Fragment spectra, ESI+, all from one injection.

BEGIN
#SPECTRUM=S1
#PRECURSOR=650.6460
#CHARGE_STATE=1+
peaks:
#1 MZ=252.269; i=6; label=C17H34N+
#2 MZ=264.270; i=62; label=C18H34N+
#3 MZ=282.280; i=10; label=C18H36NO+
#4 MZ=368.391; i=2
#5 MZ=602.625; i=3
#6 MZ=614.626; i=14; label=C42H80NO+
#7 MZ=632.636; i=100; label=C42H82NO2+
#8 MZ=650.647; i=17; label=precursor
END
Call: Head-group and chain ions give ceramide: Cer 18:1;O2/24:0, C42H83NO3, [M+H]+. It comes off at 530 s.

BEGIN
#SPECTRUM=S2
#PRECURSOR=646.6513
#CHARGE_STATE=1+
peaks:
#1 MZ=252.270; i=5; label=C17H34N+
#2 MZ=264.270; i=50; label=C18H34N+
#3 MZ=278.285; i=5; label=C19H36N+
#4 MZ=282.280; i=8; label=C18H36NO+
#5 MZ=292.300; i=2
#6 MZ=382.405; i=2
#7 MZ=616.644; i=3; label=C42H82NO+
#8 MZ=628.642; i=11; label=C43H82NO+
#9 MZ=644.603; i=1
#10 MZ=646.650; i=100; label=precursor
END
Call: Ion formula C43H84NO2+; adduct and structure open. Likely class: Sphingolipids. It comes off at 537 s.

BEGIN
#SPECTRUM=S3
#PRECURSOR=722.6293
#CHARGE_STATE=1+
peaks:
#1 MZ=423.347; i=21; label=C26H47O4+
#2 MZ=425.363; i=38; label=C26H49O4+
#3 MZ=449.364; i=11; label=C28H49O4+
#4 MZ=463.378; i=11; label=C29H51O4+
#5 MZ=561.488; i=14; label=C36H65O4+
#6 MZ=575.504; i=14; label=C37H67O4+
#7 MZ=589.519; i=11; label=C38H69O4+
#8 MZ=603.534; i=9; label=C39H71O4+
#9 MZ=617.549; i=15; label=C40H73O4+
#10 MZ=722.629; i=100; label=precursor
END
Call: Lipid: TG 41:2 (C44H80O6, [M+NH4]+). Sum composition; the individual chains are not resolved. It comes off at 542 s.

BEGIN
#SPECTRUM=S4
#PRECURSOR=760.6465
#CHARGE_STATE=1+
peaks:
#1 MZ=263.237; i=5; label=C18H31O+
#2 MZ=461.363; i=5; label=C29H49O4+
#3 MZ=463.380; i=100; label=C29H51O4+
#4 MZ=465.395; i=7; label=C29H53O4+
#5 MZ=489.394; i=10; label=C31H53O4+
#6 MZ=571.473; i=4; label=C37H63O4+
#7 MZ=573.488; i=10; label=C37H65O4+
#8 MZ=599.505; i=73; label=C39H67O4+
#9 MZ=743.620; i=27; label=C47H83O6+
#10 MZ=760.647; i=57; label=precursor
END
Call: [M+NH4]+ of TG 44:4, C47H82O6 (rule-based lipid annotation). It comes off at 538 s.

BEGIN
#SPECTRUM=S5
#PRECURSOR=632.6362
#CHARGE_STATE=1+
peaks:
#1 MZ=247.242; i=1
#2 MZ=252.269; i=20; label=C17H34N+
#3 MZ=264.269; i=100; label=C18H34N+
#4 MZ=282.280; i=31; label=C18H36NO+
#5 MZ=368.389; i=8; label=C24H50NO+
#6 MZ=392.388; i=2
#7 MZ=602.624; i=11; label=C41H80NO+
#8 MZ=614.624; i=37; label=C42H80NO+
#9 MZ=630.627; i=5
#10 MZ=632.635; i=70
END
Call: Ion formula C42H82NO2+; adduct and structure open. Likely class: Sphingolipids. It comes off at 527 s.

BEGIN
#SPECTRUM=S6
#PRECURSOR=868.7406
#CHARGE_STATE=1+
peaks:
#1 MZ=337.275; i=8; label=C21H37O3+
#2 MZ=547.471; i=12; label=C35H63O4+
#3 MZ=569.455; i=7; label=C37H61O4+
#4 MZ=571.472; i=100; label=C37H63O4+
#5 MZ=573.487; i=63; label=C37H65O4+
#6 MZ=597.487; i=57; label=C39H65O4+
#7 MZ=599.503; i=61; label=C39H67O4+
#8 MZ=833.699; i=9; label=C55H93O5+
#9 MZ=851.711; i=63; label=C55H95O6+
#10 MZ=868.737; i=72; label=precursor
END
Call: Level 3: TG 52:6 | C55H94O6 | [M+NH4]+. Only the total of carbons and double bonds is known. It comes off at 583 s.

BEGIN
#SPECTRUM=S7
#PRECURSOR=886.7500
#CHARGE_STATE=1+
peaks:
#1 MZ=575.505; i=100; label=C37H67O4+
#2 MZ=577.520; i=4
#3 MZ=589.482; i=2
#4 MZ=599.503; i=2
#5 MZ=601.519; i=4
#6 MZ=602.524; i=2
#7 MZ=603.534; i=2
#8 MZ=613.484; i=4; label=C39H65O5+
#9 MZ=869.722; i=17; label=C55H97O7+
#10 MZ=886.752; i=46; label=precursor
END
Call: Ion formula probably C55H100NO7+. It comes off at 581 s.

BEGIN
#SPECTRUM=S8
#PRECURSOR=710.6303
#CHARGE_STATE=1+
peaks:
#1 MZ=411.349; i=98; label=C25H47O4+
#2 MZ=437.364; i=100; label=C27H49O4+
#3 MZ=439.379; i=22; label=C27H51O4+
#4 MZ=465.395; i=33; label=C29H53O4+
#5 MZ=467.410; i=9; label=C29H55O4+
#6 MZ=493.426; i=55; label=C31H57O4+
#7 MZ=521.458; i=61; label=C33H61O4+
#8 MZ=549.489; i=36; label=C35H65O4+
#9 MZ=577.520; i=85; label=C37H69O4+
#10 MZ=710.630; i=82; label=precursor
END
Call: Lipid: TG 40:1 (C43H80O6, [M+NH4]+). It comes off at 545 s.

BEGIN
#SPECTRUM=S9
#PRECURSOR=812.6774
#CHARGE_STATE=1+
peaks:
#1 MZ=287.238; i=4; label=C20H31O+
#2 MZ=337.274; i=5; label=C21H37O3+
#3 MZ=465.396; i=3; label=C29H53O4+
#4 MZ=491.411; i=52; label=C31H55O4+
#5 MZ=515.410; i=18; label=C33H55O4+
#6 MZ=517.428; i=3; label=C33H57O4+
#7 MZ=599.505; i=9; label=C39H67O4+
#8 MZ=623.505; i=16; label=C41H67O4+
#9 MZ=795.650; i=16; label=C51H87O6+
#10 MZ=812.677; i=100; label=precursor
END
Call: triacylglycerol; TG 48:6; C51H86O6; [M+NH4]+. It comes off at 556 s.

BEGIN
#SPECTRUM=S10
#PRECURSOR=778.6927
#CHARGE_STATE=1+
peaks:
#1 MZ=481.426; i=95; label=C30H57O4+
#2 MZ=491.410; i=19; label=C31H55O4+
#3 MZ=505.425; i=33; label=C32H57O4+
#4 MZ=519.442; i=62; label=C33H59O4+
#5 MZ=533.456; i=22; label=C34H61O4+
#6 MZ=547.472; i=22; label=C35H63O4+
#7 MZ=561.488; i=66; label=C36H65O4+
#8 MZ=575.503; i=42; label=C37H67O4+
#9 MZ=589.520; i=23; label=C38H69O4+
#10 MZ=778.693; i=100; label=precursor
END
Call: [M+NH4]+ of TG 45:2, C48H88O6 (rule-based lipid annotation). Sum composition; the individual chains are not resolved. It comes off at 575 s.

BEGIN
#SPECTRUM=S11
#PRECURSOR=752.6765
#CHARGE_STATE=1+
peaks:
#1 MZ=453.395; i=40; label=C28H53O4+
#2 MZ=479.411; i=12; label=C30H55O4+
#3 MZ=481.427; i=17; label=C30H57O4+
#4 MZ=493.426; i=41; label=C31H57O4+
#5 MZ=507.441; i=20; label=C32H59O4+
#6 MZ=521.456; i=16; label=C33H61O4+
#7 MZ=535.472; i=26; label=C34H63O4+
#8 MZ=549.489; i=11; label=C35H65O4+
#9 MZ=563.504; i=33; label=C36H67O4+
#10 MZ=752.678; i=100; label=precursor
END
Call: [M+NH4]+ of TG 43:1, C46H86O6 (rule-based lipid annotation). It comes off at 570 s.

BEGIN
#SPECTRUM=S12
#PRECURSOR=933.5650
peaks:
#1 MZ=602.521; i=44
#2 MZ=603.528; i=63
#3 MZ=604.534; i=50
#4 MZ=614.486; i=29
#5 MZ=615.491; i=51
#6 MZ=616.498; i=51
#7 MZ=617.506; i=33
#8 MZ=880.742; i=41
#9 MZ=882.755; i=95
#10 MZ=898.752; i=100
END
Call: Unknown. It comes off at 535 s.

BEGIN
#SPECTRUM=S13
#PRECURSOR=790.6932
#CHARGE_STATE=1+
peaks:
#1 MZ=491.410; i=89; label=C31H55O4+
#2 MZ=493.425; i=100; label=C31H57O4+
#3 MZ=517.426; i=38; label=C33H57O4+
#4 MZ=519.441; i=44; label=C33H59O4+
#5 MZ=545.457; i=23; label=C35H61O4+
#6 MZ=573.487; i=49; label=C37H65O4+
#7 MZ=575.503; i=40; label=C37H67O4+
#8 MZ=601.518; i=100; label=C39H69O4+
#9 MZ=773.665; i=23; label=C49H89O6+
#10 MZ=790.691; i=39; label=precursor
END
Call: [M+NH4]+ of TG 46:3, C49H88O6 (rule-based lipid annotation). Sum composition; the individual chains are not resolved. It comes off at 577 s.

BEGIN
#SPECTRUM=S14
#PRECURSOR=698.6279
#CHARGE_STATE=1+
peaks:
#1 MZ=411.348; i=15; label=C25H47O4+
#2 MZ=425.363; i=56; label=C26H49O4+
#3 MZ=439.380; i=30; label=C27H51O4+
#4 MZ=453.395; i=25; label=C28H53O4+
#5 MZ=481.427; i=22; label=C30H57O4+
#6 MZ=495.442; i=10; label=C31H59O4+
#7 MZ=509.458; i=25; label=C32H61O4+
#8 MZ=537.490; i=19; label=C34H65O4+
#9 MZ=565.518; i=11; label=C36H69O4+
#10 MZ=698.631; i=100; label=precursor
END
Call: triacylglycerol; TG 39:0; C42H80O6; [M+NH4]+. Sum composition; the individual chains are not resolved. It comes off at 555 s.

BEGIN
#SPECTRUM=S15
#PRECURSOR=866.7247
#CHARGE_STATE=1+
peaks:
#1 MZ=519.440; i=15; label=C33H59O4+
#2 MZ=545.456; i=36; label=C35H61O4+
#3 MZ=547.470; i=8; label=C35H63O4+
#4 MZ=551.503; i=12; label=C35H67O4+
#5 MZ=569.457; i=36; label=C37H61O4+
#6 MZ=593.513; i=32; label=C37H69O5+
#7 MZ=599.503; i=57; label=C39H67O4+
#8 MZ=623.502; i=9; label=C41H67O4+
#9 MZ=849.697; i=24; label=C55H93O6+
#10 MZ=866.725; i=100; label=precursor
END
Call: Lipid: TG 52:7 (C55H92O6, [M+NH4]+). It comes off at 578 s.

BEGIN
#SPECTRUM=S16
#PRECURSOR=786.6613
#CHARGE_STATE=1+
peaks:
#1 MZ=261.222; i=3
#2 MZ=263.238; i=4; label=C18H31O+
#3 MZ=487.378; i=3
#4 MZ=489.395; i=100; label=C31H53O4+
#5 MZ=491.411; i=26; label=C31H55O4+
#6 MZ=597.489; i=23; label=C39H65O4+
#7 MZ=599.504; i=62; label=C39H67O4+
#8 MZ=751.622; i=4
#9 MZ=769.635; i=33; label=C49H85O6+
#10 MZ=786.662; i=79; label=precursor
END
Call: [M+NH4]+ of TG 46:5, C49H84O6 (rule-based lipid annotation). It comes off at 543 s.

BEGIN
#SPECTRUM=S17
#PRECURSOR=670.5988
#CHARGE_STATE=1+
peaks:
#1 MZ=369.303; i=12
#2 MZ=383.317; i=42; label=C23H43O4+
#3 MZ=397.332; i=72; label=C24H45O4+
#4 MZ=411.350; i=24; label=C25H47O4+
#5 MZ=453.392; i=10; label=C28H53O4+
#6 MZ=481.426; i=10; label=C30H57O4+
#7 MZ=537.489; i=19; label=C34H65O4+
#8 MZ=551.505; i=11; label=C35H67O4+
#9 MZ=565.521; i=58; label=C36H69O4+
#10 MZ=670.600; i=100; label=precursor
END
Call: Lipid: TG 37:0 (C40H76O6, [M+NH4]+). It comes off at 532 s.

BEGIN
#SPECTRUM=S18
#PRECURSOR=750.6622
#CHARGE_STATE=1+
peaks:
#1 MZ=453.396; i=79; label=C28H53O4+
#2 MZ=477.395; i=19; label=C30H53O4+
#3 MZ=491.411; i=54; label=C31H55O4+
#4 MZ=505.427; i=19; label=C32H57O4+
#5 MZ=519.443; i=14; label=C33H59O4+
#6 MZ=533.459; i=16; label=C34H61O4+
#7 MZ=547.474; i=21; label=C35H63O4+
#8 MZ=561.489; i=56; label=C36H65O4+
#9 MZ=575.504; i=22; label=C37H67O4+
#10 MZ=750.662; i=100; label=precursor
END
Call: [M+NH4]+ of TG 43:2, C46H84O6 (rule-based lipid annotation). It comes off at 557 s.

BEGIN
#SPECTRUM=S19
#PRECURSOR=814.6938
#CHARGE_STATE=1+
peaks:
#1 MZ=337.276; i=5; label=C21H37O3+
#2 MZ=515.411; i=7; label=C33H55O4+
#3 MZ=517.426; i=100; label=C33H57O4+
#4 MZ=519.442; i=45; label=C33H59O4+
#5 MZ=597.489; i=41; label=C39H65O4+
#6 MZ=599.504; i=67; label=C39H67O4+
#7 MZ=601.519; i=5; label=C39H69O4+
#8 MZ=779.654; i=6; label=C51H87O5+
#9 MZ=797.665; i=39; label=C51H89O6+
#10 MZ=814.692; i=50; label=precursor
END
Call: Level 3: TG 48:5 | C51H88O6 | [M+NH4]+. Sum composition; the individual chains are not resolved. It comes off at 563 s.

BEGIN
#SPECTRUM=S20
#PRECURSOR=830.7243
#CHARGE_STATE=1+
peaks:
#1 MZ=531.441; i=9; label=C34H59O4+
#2 MZ=533.457; i=99; label=C34H61O4+
#3 MZ=535.470; i=6
#4 MZ=545.457; i=6; label=C35H61O4+
#5 MZ=559.472; i=10; label=C36H63O4+
#6 MZ=573.486; i=10; label=C37H65O4+
#7 MZ=599.503; i=60; label=C39H67O4+
#8 MZ=601.518; i=9; label=C39H69O4+
#9 MZ=813.695; i=26; label=C52H93O6+
#10 MZ=830.720; i=100; label=precursor
END
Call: Lipid: TG 49:4 (C52H92O6, [M+NH4]+). Only the total of carbons and double bonds is known. It comes off at 583 s.

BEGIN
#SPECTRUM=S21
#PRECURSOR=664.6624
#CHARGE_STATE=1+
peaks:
#1 MZ=252.269; i=5; label=C17H34N+
#2 MZ=264.226; i=2
#3 MZ=264.270; i=52; label=C18H34N+
#4 MZ=278.287; i=4
#5 MZ=282.281; i=8; label=C18H36NO+
#6 MZ=407.317; i=5
#7 MZ=616.638; i=3
#8 MZ=628.637; i=9; label=C43H82NO+
#9 MZ=646.651; i=100; label=C43H84NO2+
#10 MZ=664.659; i=15; label=precursor
END
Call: Fragments are those of a ceramide. Mass fits Cer 18:1;O2/25:0, C43H85NO3, as [M+H]+. It comes off at 537 s.

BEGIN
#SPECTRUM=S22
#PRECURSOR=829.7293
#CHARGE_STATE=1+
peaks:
#1 MZ=243.212; i=6; label=C18H27+
#2 MZ=261.222; i=21; label=C18H29O+
#3 MZ=313.275; i=6; label=C19H37O3+
#4 MZ=317.249; i=5; label=C21H33O2+
#5 MZ=499.452; i=4; label=C34H59O2+
#6 MZ=551.505; i=46; label=C35H67O4+
#7 MZ=573.489; i=76; label=C37H65O4+
#8 MZ=601.520; i=3
#9 MZ=811.719; i=23; label=C53H95O5+
#10 MZ=829.730; i=100; label=precursor
END
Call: Likely formula C53H96O6 ([M+H]+, ion C53H97O6+). Likely class: Glycerolipids. It comes off at 545 s.

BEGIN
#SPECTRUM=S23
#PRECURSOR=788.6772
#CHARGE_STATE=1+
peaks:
#1 MZ=467.411; i=29; label=C29H55O4+
#2 MZ=489.396; i=36; label=C31H53O4+
#3 MZ=491.411; i=100; label=C31H55O4+
#4 MZ=493.427; i=15; label=C31H57O4+
#5 MZ=515.411; i=14; label=C33H55O4+
#6 MZ=575.504; i=15; label=C37H67O4+
#7 MZ=599.505; i=61; label=C39H67O4+
#8 MZ=601.520; i=53; label=C39H69O4+
#9 MZ=771.651; i=33; label=C49H87O6+
#10 MZ=788.677; i=73; label=precursor
END
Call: [M+NH4]+ of TG 46:4, C49H86O6 (rule-based lipid annotation). Sum composition; the individual chains are not resolved. It comes off at 565 s.

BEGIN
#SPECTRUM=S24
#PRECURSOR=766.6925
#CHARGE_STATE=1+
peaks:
#1 MZ=265.254; i=5; label=C18H33O+
#2 MZ=467.410; i=95; label=C29H55O4+
#3 MZ=493.425; i=100; label=C31H57O4+
#4 MZ=495.441; i=45; label=C31H59O4+
#5 MZ=521.457; i=89; label=C33H61O4+
#6 MZ=523.473; i=15; label=C33H63O4+
#7 MZ=549.488; i=96; label=C35H65O4+
#8 MZ=577.519; i=87; label=C37H69O4+
#9 MZ=749.666; i=5; label=C47H89O6+
#10 MZ=766.692; i=32; label=precursor
END
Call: [M+NH4]+ of TG 44:1, C47H88O6 (rule-based lipid annotation). It comes off at 580 s.

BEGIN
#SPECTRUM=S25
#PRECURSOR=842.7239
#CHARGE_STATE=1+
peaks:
#1 MZ=543.441; i=11; label=C35H59O4+
#2 MZ=545.456; i=100; label=C35H61O4+
#3 MZ=547.472; i=47; label=C35H63O4+
#4 MZ=571.472; i=20; label=C37H63O4+
#5 MZ=573.487; i=16; label=C37H65O4+
#6 MZ=597.487; i=43; label=C39H65O4+
#7 MZ=599.502; i=86; label=C39H67O4+
#8 MZ=807.686; i=10; label=C53H91O5+
#9 MZ=825.696; i=54; label=C53H93O6+
#10 MZ=842.722; i=49; label=precursor
END
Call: Lipid: TG 50:5 (C53H92O6, [M+NH4]+). Only the total of carbons and double bonds is known. It comes off at 578 s.

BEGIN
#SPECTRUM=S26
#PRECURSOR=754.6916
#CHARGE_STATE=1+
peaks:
#1 MZ=453.393; i=4; label=C28H53O4+
#2 MZ=467.409; i=12; label=C29H55O4+
#3 MZ=481.425; i=72; label=C30H57O4+
#4 MZ=495.441; i=43; label=C31H59O4+
#5 MZ=509.457; i=45; label=C32H61O4+
#6 MZ=523.473; i=13; label=C33H63O4+
#7 MZ=537.487; i=42; label=C34H65O4+
#8 MZ=551.505; i=11; label=C35H67O4+
#9 MZ=565.520; i=9; label=C36H69O4+
#10 MZ=754.692; i=100; label=precursor
END
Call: triacylglycerol; TG 43:0; C46H88O6; [M+NH4]+. Sum composition; the individual chains are not resolved. It comes off at 587 s.

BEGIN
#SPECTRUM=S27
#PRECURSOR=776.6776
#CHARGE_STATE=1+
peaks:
#1 MZ=477.395; i=28; label=C30H53O4+
#2 MZ=479.411; i=70; label=C30H55O4+
#3 MZ=491.410; i=18; label=C31H55O4+
#4 MZ=505.426; i=18; label=C32H57O4+
#5 MZ=561.488; i=11; label=C36H65O4+
#6 MZ=573.488; i=19; label=C37H65O4+
#7 MZ=587.504; i=20; label=C38H67O4+
#8 MZ=601.520; i=31; label=C39H69O4+
#9 MZ=759.647; i=11; label=C48H87O6+
#10 MZ=776.677; i=100; label=precursor
END
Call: Level 3: TG 45:3 | C48H86O6 | [M+NH4]+. Sum composition; the individual chains are not resolved. It comes off at 563 s.

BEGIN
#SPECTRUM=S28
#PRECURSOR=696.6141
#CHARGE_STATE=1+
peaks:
#1 MZ=383.316; i=5; label=C23H43O4+
#2 MZ=397.333; i=52; label=C24H45O4+
#3 MZ=409.333; i=55; label=C25H45O4+
#4 MZ=411.350; i=4; label=C25H47O4+
#5 MZ=423.348; i=29; label=C26H47O4+
#6 MZ=437.363; i=8; label=C27H49O4+
#7 MZ=563.504; i=11; label=C36H67O4+
#8 MZ=577.519; i=19; label=C37H69O4+
#9 MZ=591.536; i=61; label=C38H71O4+
#10 MZ=696.615; i=100; label=precursor
END
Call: Lipid: TG 39:1 (C42H78O6, [M+NH4]+). It comes off at 539 s.

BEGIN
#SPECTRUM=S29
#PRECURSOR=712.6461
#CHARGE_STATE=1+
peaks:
#1 MZ=183.175; i=3
#2 MZ=211.206; i=3
#3 MZ=429.375; i=6
#4 MZ=430.378; i=8
#5 MZ=439.380; i=86; label=C27H51O4+
#6 MZ=467.411; i=100; label=C29H55O4+
#7 MZ=495.443; i=92; label=C31H59O4+
#8 MZ=523.474; i=60; label=C33H63O4+
#9 MZ=551.505; i=9; label=C35H67O4+
#10 MZ=712.645; i=68; label=precursor
END
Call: [M+NH4]+ of TG 40:0, C43H82O6 (rule-based lipid annotation). Sum composition; the individual chains are not resolved. It comes off at 559 s.

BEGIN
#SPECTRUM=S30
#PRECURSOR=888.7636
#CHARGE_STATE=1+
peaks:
#1 MZ=573.487; i=12; label=C37H65O4+
#2 MZ=575.504; i=56; label=C37H67O4+
#3 MZ=589.481; i=19; label=C37H65O5+
#4 MZ=591.497; i=36; label=C37H67O5+
#5 MZ=597.488; i=14
#6 MZ=601.518; i=17; label=C39H69O4+
#7 MZ=615.498; i=39; label=C39H67O5+
#8 MZ=853.729; i=77; label=C55H97O6+
#9 MZ=871.733; i=23
#10 MZ=888.762; i=100; label=precursor
END
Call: Likely formula C55H98O7 ([M+NH4]+, ion C55H102NO7+). Likely class: Glycerolipids. It comes off at 540 s.

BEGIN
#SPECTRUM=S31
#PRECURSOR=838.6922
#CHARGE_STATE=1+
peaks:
#1 MZ=491.412; i=11; label=C31H55O4+
#2 MZ=493.426; i=10; label=C31H57O4+
#3 MZ=517.427; i=18; label=C33H57O4+
#4 MZ=523.472; i=13; label=C33H63O4+
#5 MZ=551.505; i=11; label=C35H67O4+
#6 MZ=565.483; i=44; label=C35H65O5+
#7 MZ=593.515; i=14; label=C37H69O5+
#8 MZ=599.503; i=12; label=C39H67O4+
#9 MZ=821.664; i=9; label=C53H89O6+
#10 MZ=838.696; i=100; label=precursor
END
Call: Level 3: TG 50:7 | C53H88O6 | [M+NH4]+. Sum composition; the individual chains are not resolved. It comes off at 563 s.

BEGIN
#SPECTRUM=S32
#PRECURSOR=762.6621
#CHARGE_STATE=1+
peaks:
#1 MZ=463.379; i=48; label=C29H51O4+
#2 MZ=465.395; i=100; label=C29H53O4+
#3 MZ=491.410; i=62; label=C31H55O4+
#4 MZ=519.441; i=26; label=C33H59O4+
#5 MZ=545.457; i=27; label=C35H61O4+
#6 MZ=547.472; i=9; label=C35H63O4+
#7 MZ=573.488; i=66; label=C37H65O4+
#8 MZ=601.519; i=56; label=C39H69O4+
#9 MZ=745.635; i=15; label=C47H85O6+
#10 MZ=762.661; i=65; label=precursor
END
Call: triacylglycerol; TG 44:3; C47H84O6; [M+NH4]+. It comes off at 550 s.

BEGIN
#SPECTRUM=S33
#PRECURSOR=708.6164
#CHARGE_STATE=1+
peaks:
#1 MZ=409.331; i=100; label=C25H45O4+
#2 MZ=411.347; i=63; label=C25H47O4+
#3 MZ=435.347; i=49; label=C27H47O4+
#4 MZ=463.379; i=16; label=C29H51O4+
#5 MZ=491.410; i=34; label=C31H55O4+
#6 MZ=519.441; i=34; label=C33H59O4+
#7 MZ=547.473; i=18; label=C35H63O4+
#8 MZ=575.504; i=58; label=C37H67O4+
#9 MZ=603.535; i=84; label=C39H71O4+
#10 MZ=708.614; i=28; label=precursor
END
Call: triacylglycerol; TG 40:2; C43H78O6; [M+NH4]+. It comes off at 527 s.

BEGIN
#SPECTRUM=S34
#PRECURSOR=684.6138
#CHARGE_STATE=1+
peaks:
#1 MZ=239.238; i=3
#2 MZ=383.317; i=8; label=C23H43O4+
#3 MZ=411.349; i=100; label=C25H47O4+
#4 MZ=439.380; i=66; label=C27H51O4+
#5 MZ=467.411; i=74; label=C29H55O4+
#6 MZ=495.442; i=49; label=C31H59O4+
#7 MZ=523.473; i=26; label=C33H63O4+
#8 MZ=551.504; i=37; label=C35H67O4+
#9 MZ=579.534; i=5; label=C37H71O4+
#10 MZ=684.615; i=56; label=precursor
END
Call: Lipid: TG 38:0 (C41H78O6, [M+NH4]+). It comes off at 542 s.

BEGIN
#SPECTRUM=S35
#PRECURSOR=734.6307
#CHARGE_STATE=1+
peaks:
#1 MZ=435.348; i=45; label=C27H47O4+
#2 MZ=437.364; i=59; label=C27H49O4+
#3 MZ=439.379; i=12; label=C27H51O4+
#4 MZ=461.363; i=15; label=C29H49O4+
#5 MZ=489.395; i=15; label=C31H53O4+
#6 MZ=547.473; i=22; label=C35H63O4+
#7 MZ=575.504; i=12; label=C37H67O4+
#8 MZ=601.520; i=46; label=C39H69O4+
#9 MZ=629.551; i=15; label=C41H73O4+
#10 MZ=734.631; i=100; label=precursor
END
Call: Level 3: TG 42:3 | C45H80O6 | [M+NH4]+. Only the total of carbons and double bonds is known. It comes off at 539 s.

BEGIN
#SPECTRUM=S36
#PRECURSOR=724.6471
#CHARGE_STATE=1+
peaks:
#1 MZ=425.364; i=40; label=C26H49O4+
#2 MZ=451.379; i=27; label=C28H51O4+
#3 MZ=453.395; i=12; label=C28H53O4+
#4 MZ=465.395; i=23; label=C29H53O4+
#5 MZ=479.411; i=16; label=C30H55O4+
#6 MZ=507.442; i=16; label=C32H59O4+
#7 MZ=535.473; i=19; label=C34H63O4+
#8 MZ=563.504; i=20; label=C36H67O4+
#9 MZ=577.520; i=12; label=C37H69O4+
#10 MZ=724.646; i=100; label=precursor
END
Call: [M+NH4]+ of TG 41:1, C44H82O6 (rule-based lipid annotation). It comes off at 557 s.

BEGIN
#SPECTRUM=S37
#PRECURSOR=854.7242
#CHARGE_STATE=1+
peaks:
#1 MZ=533.457; i=19; label=C34H61O4+
#2 MZ=547.471; i=3; label=C35H63O4+
#3 MZ=557.460; i=11; label=C36H61O4+
#4 MZ=559.474; i=5; label=C36H63O4+
#5 MZ=597.489; i=6; label=C39H65O4+
#6 MZ=599.506; i=5; label=C39H67O4+
#7 MZ=623.504; i=5; label=C41H67O4+
#8 MZ=837.697; i=11; label=C54H93O6+
#9 MZ=847.678; i=4
#10 MZ=854.726; i=100; label=precursor
END
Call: triacylglycerol; TG 51:6; C54H92O6; [M+NH4]+. Sum composition; the individual chains are not resolved. It comes off at 580 s.

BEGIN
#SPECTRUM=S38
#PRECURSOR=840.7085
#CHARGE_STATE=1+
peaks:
#1 MZ=337.276; i=6; label=C21H37O3+
#2 MZ=519.443; i=71; label=C33H59O4+
#3 MZ=543.443; i=30; label=C35H59O4+
#4 MZ=545.459; i=8; label=C35H61O4+
#5 MZ=569.456; i=6; label=C37H61O4+
#6 MZ=573.489; i=14; label=C37H65O4+
#7 MZ=599.505; i=21; label=C39H67O4+
#8 MZ=623.505; i=20; label=C41H67O4+
#9 MZ=823.683; i=24; label=C53H91O6+
#10 MZ=840.710; i=100; label=precursor
END
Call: triacylglycerol; TG 50:6; C53H90O6; [M+NH4]+. Only the total of carbons and double bonds is known. It comes off at 574 s.

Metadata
Organism listed for the study: Homo sapiens/Rattus norvegicus
Run details: method: QTOF positive mode
Title: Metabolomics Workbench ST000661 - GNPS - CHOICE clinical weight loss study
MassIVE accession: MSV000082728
